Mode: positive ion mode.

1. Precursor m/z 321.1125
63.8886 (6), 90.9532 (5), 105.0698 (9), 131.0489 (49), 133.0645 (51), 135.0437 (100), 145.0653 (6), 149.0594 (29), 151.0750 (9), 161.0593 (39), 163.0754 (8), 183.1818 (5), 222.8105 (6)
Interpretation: Composition C20H17O4+; not identified further. Retention time: 11.4 min.
Candidates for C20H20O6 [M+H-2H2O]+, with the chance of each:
  2,3-bis(1,3-benzodioxol-5-ylmethyl)-4-hydroxybutanal, O=CC(Cc1ccc2c(c1)OCO2)C(CO)Cc1ccc2c(c1)OCO2: 6%
  Cubebin, OC1OCC(Cc2ccc3c(c2)OCO3)C1Cc1ccc2c(c1)OCO2: 6%
  other: 88%
Peaks:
  105.0698 = C8H9+
  131.0489 = C9H7O+ (C11H10O3 lost)
  133.0645 = C9H9O+ (C11H8O3 lost)
  135.0437 = C8H7O2+ (C12H10O2 lost)
  145.0653 = C10H9O+ (C10H8O3 lost)
  149.0594 = C9H9O2+ (C11H8O2 lost)
  151.0750 = C9H11O2+ (C11H6O2 lost)
  161.0593 = C10H9O2+ (C10H8O2 lost)
  163.0754 = C10H11O2+ (C10H6O2 lost)

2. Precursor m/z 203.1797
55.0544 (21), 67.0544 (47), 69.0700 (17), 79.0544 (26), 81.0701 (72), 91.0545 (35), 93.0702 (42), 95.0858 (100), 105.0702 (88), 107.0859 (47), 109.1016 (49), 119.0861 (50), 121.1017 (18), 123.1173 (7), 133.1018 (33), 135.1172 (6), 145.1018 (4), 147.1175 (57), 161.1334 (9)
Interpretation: Composition C15H23+; not identified further. Retention time: 11.5 min.
Peaks:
  55.0544 = C4H7+ (C11H16 lost)
  67.0544 = C5H7+ (C10H16 lost)
  69.0700 = C5H9+ (C10H14 lost)
  79.0544 = C6H7+ (C9H16 lost)
  81.0701 = C6H9+ (C9H14 lost)
  91.0545 = C7H7+ (C8H16 lost)
  93.0702 = C7H9+ (C8H14 lost)
  95.0858 = C7H11+ (C8H12 lost)
  105.0702 = C8H9+ (C7H14 lost)
  107.0859 = C8H11+ (C7H12 lost)
  109.1016 = C8H13+ (C7H10 lost)
  119.0861 = C9H11+ (C6H12 lost)
  121.1017 = C9H13+ (C6H10 lost)
  123.1173 = C9H15+ (C6H8 lost)
  133.1018 = C10H13+ (C5H10 lost)
  135.1172 = C10H15+ (C5H8 lost)

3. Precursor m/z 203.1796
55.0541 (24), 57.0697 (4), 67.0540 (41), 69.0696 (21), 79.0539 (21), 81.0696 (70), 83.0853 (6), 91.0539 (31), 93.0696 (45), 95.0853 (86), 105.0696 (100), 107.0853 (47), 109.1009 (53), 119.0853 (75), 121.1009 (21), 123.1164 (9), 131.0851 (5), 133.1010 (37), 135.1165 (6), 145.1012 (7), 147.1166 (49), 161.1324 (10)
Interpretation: Composition C15H23+; not identified further. Retention time: 11.5 min.
Peaks:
  55.0541 = C4H7+ (C11H16 lost)
  57.0697 = C4H9+ (C11H14 lost)
  67.0540 = C5H7+ (C10H16 lost)
  69.0696 = C5H9+ (C10H14 lost)
  79.0539 = C6H7+ (C9H16 lost)
  81.0696 = C6H9+ (C9H14 lost)
  83.0853 = C6H11+ (C9H12 lost)
  91.0539 = C7H7+ (C8H16 lost)
  93.0696 = C7H9+ (C8H14 lost)
  95.0853 = C7H11+ (C8H12 lost)
  105.0696 = C8H9+ (C7H14 lost)
  107.0853 = C8H11+ (C7H12 lost)
  109.1009 = C8H13+ (C7H10 lost)
  119.0853 = C9H11+ (C6H12 lost)
  121.1009 = C9H13+ (C6H10 lost)
  123.1164 = C9H15+ (C6H8 lost)
  131.0851 = C10H11+ (C5H12 lost)
  133.1010 = C10H13+ (C5H10 lost)
  135.1165 = C10H15+ (C5H8 lost)
  145.1012 = C11H13+ (C4H10 lost)
  147.1166 = C11H15+ (C4H8 lost)
  161.1324 = C12H17+ (C3H6 lost)

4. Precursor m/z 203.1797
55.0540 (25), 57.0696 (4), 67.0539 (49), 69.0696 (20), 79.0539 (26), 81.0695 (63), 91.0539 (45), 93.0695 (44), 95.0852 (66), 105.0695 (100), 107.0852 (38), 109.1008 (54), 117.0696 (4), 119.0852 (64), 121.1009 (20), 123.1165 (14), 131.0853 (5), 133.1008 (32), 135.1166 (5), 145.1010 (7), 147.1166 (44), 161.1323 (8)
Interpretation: Composition C15H23+; not identified further. Retention time: 11.6 min.
Peaks:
  55.0540 = C4H7+ (C11H16 lost)
  57.0696 = C4H9+ (C11H14 lost)
  67.0539 = C5H7+ (C10H16 lost)
  69.0696 = C5H9+ (C10H14 lost)
  79.0539 = C6H7+ (C9H16 lost)
  81.0695 = C6H9+ (C9H14 lost)
  91.0539 = C7H7+ (C8H16 lost)
  93.0695 = C7H9+ (C8H14 lost)
  95.0852 = C7H11+ (C8H12 lost)
  105.0695 = C8H9+ (C7H14 lost)
  107.0852 = C8H11+ (C7H12 lost)
  109.1008 = C8H13+ (C7H10 lost)
  117.0696 = C9H9+ (C6H14 lost)
  119.0852 = C9H11+ (C6H12 lost)
  121.1009 = C9H13+ (C6H10 lost)
  123.1165 = C9H15+ (C6H8 lost)
  131.0853 = C10H11+ (C5H12 lost)
  133.1008 = C10H13+ (C5H10 lost)
  135.1166 = C10H15+ (C5H8 lost)
  145.1010 = C11H13+ (C4H10 lost)
  147.1166 = C11H15+ (C4H8 lost)
  161.1323 = C12H17+ (C3H6 lost)

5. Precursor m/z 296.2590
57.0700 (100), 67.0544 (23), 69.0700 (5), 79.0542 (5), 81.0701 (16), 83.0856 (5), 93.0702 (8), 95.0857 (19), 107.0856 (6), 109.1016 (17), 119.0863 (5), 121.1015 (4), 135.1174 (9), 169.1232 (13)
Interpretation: Composition C18H34NO2+; not identified further. Retention time: 11.7 min.
Peaks:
  57.0700 = C4H9+
  67.0544 = C5H7+
  69.0700 = C5H9+
  79.0542 = C6H7+
  81.0701 = C6H9+
  83.0856 = C6H11+
  93.0702 = C7H9+
  95.0857 = C7H11+
  107.0856 = C8H11+ (C10H23NO2 lost)
  109.1016 = C8H13+ (C10H21NO2 lost)
  121.1015 = C9H13+ (C9H21NO2 lost)
  135.1174 = C10H15+ (C8H19NO2 lost)

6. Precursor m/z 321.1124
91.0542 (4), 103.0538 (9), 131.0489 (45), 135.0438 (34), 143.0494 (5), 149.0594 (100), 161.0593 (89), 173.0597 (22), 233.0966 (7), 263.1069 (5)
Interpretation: Composition C20H17O4+; not identified further. Retention time: 11.7 min.
Peaks:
  91.0542 = C7H7+
  103.0538 = C8H7+
  131.0489 = C9H7O+ (C11H10O3 lost)
  135.0438 = C8H7O2+ (C12H10O2 lost)
  143.0494 = C10H7O+ (C10H10O3 lost)
  149.0594 = C9H9O2+ (C11H8O2 lost)
  161.0593 = C10H9O2+ (C10H8O2 lost)
  173.0597 = C11H9O2+ (C9H8O2 lost)
  263.1069 = C18H15O2+ (C2H2O2 lost)

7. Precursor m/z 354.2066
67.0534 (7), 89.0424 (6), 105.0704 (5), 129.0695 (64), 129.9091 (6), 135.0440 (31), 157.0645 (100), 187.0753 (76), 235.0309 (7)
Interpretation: Composition C22H28NO3+; not identified further. Class: Benzodioxoles. Retention time: 11.7 min.
Peaks:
  67.0534 = C5H7+
  105.0704 = C8H9+
  129.0695 = C10H9+
  135.0440 = C8H7O2+
  157.0645 = C11H9O+ (C11H19NO2 lost)
  187.0753 = C12H11O2+ (C10H17NO lost)

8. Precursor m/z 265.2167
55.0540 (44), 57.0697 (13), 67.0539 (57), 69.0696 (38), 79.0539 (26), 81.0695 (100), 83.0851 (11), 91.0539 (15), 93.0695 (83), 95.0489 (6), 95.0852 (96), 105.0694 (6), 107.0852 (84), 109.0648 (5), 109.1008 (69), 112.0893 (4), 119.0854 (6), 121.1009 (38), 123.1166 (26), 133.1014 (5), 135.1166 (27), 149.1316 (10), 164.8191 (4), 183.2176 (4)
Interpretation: Composition C17H29O2+; not identified further. Class: Fatty Acyls. Retention time: 11.8 min.
Peaks:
  55.0540 = C4H7+
  57.0697 = C4H9+
  67.0539 = C5H7+ (C12H22O2 lost)
  69.0696 = C5H9+ (C12H20O2 lost)
  79.0539 = C6H7+ (C11H22O2 lost)
  81.0695 = C6H9+ (C11H20O2 lost)
  83.0851 = C6H11+ (C11H18O2 lost)
  91.0539 = C7H7+ (C10H22O2 lost)
  93.0695 = C7H9+ (C10H20O2 lost)
  95.0489 = C6H7O+ (C11H22O lost)
  95.0852 = C7H11+ (C10H18O2 lost)
  105.0694 = C8H9+ (C9H20O2 lost)
  107.0852 = C8H11+ (C9H18O2 lost)
  109.0648 = C7H9O+ (C10H20O lost)
  109.1008 = C8H13+ (C9H16O2 lost)
  119.0854 = C9H11+ (C8H18O2 lost)
  121.1009 = C9H13+ (C8H16O2 lost)
  123.1166 = C9H15+ (C8H14O2 lost)
  133.1014 = C10H13+ (C7H16O2 lost)
  135.1166 = C10H15+ (C7H14O2 lost)
  149.1316 = C11H17+ (C6H12O2 lost)

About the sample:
Organism: Piper nigrum
Study design: Test dataset for a metabolomics workshop on feature-based molecular networking. Extracts of three Piper species were analysed by untargeted LC-MS/MS with blanks and system suitability runs.
Run details: method: Orbitrap ID-X, LC-MS/MS
Title: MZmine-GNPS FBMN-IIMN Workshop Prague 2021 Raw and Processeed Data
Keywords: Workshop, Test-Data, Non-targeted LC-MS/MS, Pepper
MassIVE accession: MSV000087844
